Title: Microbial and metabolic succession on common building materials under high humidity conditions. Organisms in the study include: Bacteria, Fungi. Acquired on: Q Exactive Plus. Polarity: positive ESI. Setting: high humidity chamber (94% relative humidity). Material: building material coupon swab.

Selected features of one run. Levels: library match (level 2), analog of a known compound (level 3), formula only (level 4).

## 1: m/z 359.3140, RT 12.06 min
55.0550;119[C4H7+] 57.0706;807[C4H9+] 67.0548;342[C5H7+]
69.0704;263[C5H9+] 71.0862;583[C5H11+] 81.0704;704[C6H9+]
83.0859;381[C6H11+] 85.1017;401[C6H13+] 93.9108;64
95.0859;999[C7H11+] 97.1013;378[C7H13+] 100.0327;60
104.0556;61 109.1011;347[C8H13+] 118.8688;60
123.1169;118[C9H15+] 278.1349;68 341.3042;399[C21H41O3+]
Annotation: [M+H]+ of MG 18:0, C21H42O4; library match, given at the level the spectrum supports. Belongs to monoacylglycerol.

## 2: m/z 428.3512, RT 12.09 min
69.0704;592[C5H9+] 81.0703;89[C6H9+] 83.0859;236[C6H11+]
95.0858;51[C7H11+] 107.0856;66[C8H11+] 133.1008;75[C10H13+]
135.0802;156[C9H11O+] 147.1167;47[C11H15+] 191.1062;191[C12H15O2+]
229.1588;207[C16H21O+] 269.1896;170[C19H25O+] 285.1850;137[C19H25O2+]
287.2001;79[C19H27O2+] 353.2818;901 354.2862;168
411.2702;58 411.3243;999[C28H43O2+] 412.3272;273
Annotation: Likely formula C28H42O2 ([M+NH4]+, ion C28H46NO2+).
Ranked candidates for C28H42O2 [M+NH4]+: CC(C)C(C)C=CC(C)C1CCC2C3=C(CCC21C)C1(C)CCC(O)CC1=CC3=O 0.11 | CC(C)C(C)C=CC(C)C1CC(=O)C2=C3CCC4CC(=O)CCC4(C)C3CCC21C 0.04 | other 0.85

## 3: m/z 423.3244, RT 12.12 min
55.0549;141[C4H7+] 57.0705;92[C4H9+] 69.0704;999[C5H9+]
81.0704;124[C6H9+] 83.0859;718[C6H11+] 95.0858;44[C7H11+]
97.1016;140[C7H13+] 201.1273;106[C14H17O+] 227.1432;31
229.1585;57[C16H21O+] 257.1540;30 267.1741;38
283.1704;29 284.1771;116[C19H24O2+•] 285.1820;29
379.2982;96[C27H39O+] 405.3140;32 423.3253;785[precursor]
Annotation: Ion formula C29H43O2+; adduct and structure open.

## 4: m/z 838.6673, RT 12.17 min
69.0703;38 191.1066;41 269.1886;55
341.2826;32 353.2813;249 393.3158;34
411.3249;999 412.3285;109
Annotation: No annotation.

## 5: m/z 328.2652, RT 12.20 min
75.0266;999[C3H7S+] 93.0370;406[C3H9OS+] 98.9841;122
117.0728;211[C6H13S+] 286.2191;110[C16H32NOS+] 304.2284;227
Annotation: Formula only (level 4): C19H37NOS, [M+H]+.

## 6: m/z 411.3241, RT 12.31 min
57.0706;60[C4H9+] 69.0704;713[C5H9+] 81.0703;111[C6H9+]
83.0858;259[C6H11+] 95.0857;63[C7H11+] 107.0856;65[C8H11+]
121.0648;69[C8H9O+] 135.0801;455[C9H11O+] 147.0803;76[C10H11O+]
173.0963;124[C12H13O+] 191.1054;301 229.1585;220[C16H21O+]
269.1896;190[C19H25O+] 341.2829;61[C24H37O+] 353.2820;999[C25H37O+]
354.2856;219 393.3120;73 411.3282;252[precursor]
Annotation: Ion formula C28H43O2+; adduct and structure open.

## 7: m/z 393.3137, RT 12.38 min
57.0705;188[C4H9+] 69.0704;931[C5H9+] 81.0701;89[C6H9+]
83.0861;294[C6H11+] 95.0856;94[C7H11+] 149.0229;248
157.1009;169[C12H13+] 173.0961;180[C12H13O+] 209.1320;92[C16H17+]
249.1631;512[C19H21+] 250.1699;351 251.1779;317
267.1734;253[C19H23O+] 268.1815;655[C19H24O+•] 269.1873;216
375.3030;999[C28H39+] 376.3071;202 393.3127;689[precursor]
Annotation: Ion formula C28H41O+; adduct and structure open.

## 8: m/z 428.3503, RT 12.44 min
69.0704;410[C5H9+] 81.0703;39 83.0861;160[C6H11+]
95.0857;44[C7H11+] 107.0857;37 109.1012;39
135.0804;114[C9H11O+] 147.0797;34 191.1061;199[C12H15O2+]
229.1576;127[C16H21O+] 269.1899;128[C19H25O+] 287.1998;72[C19H27O2+]
341.2824;62[C24H37O+] 353.2819;849 354.2850;156
393.3140;71[C28H41O+] 411.3247;999[C28H43O2+] 412.3256;204
Annotation: Ion formula C28H46NO2+; adduct and structure open.
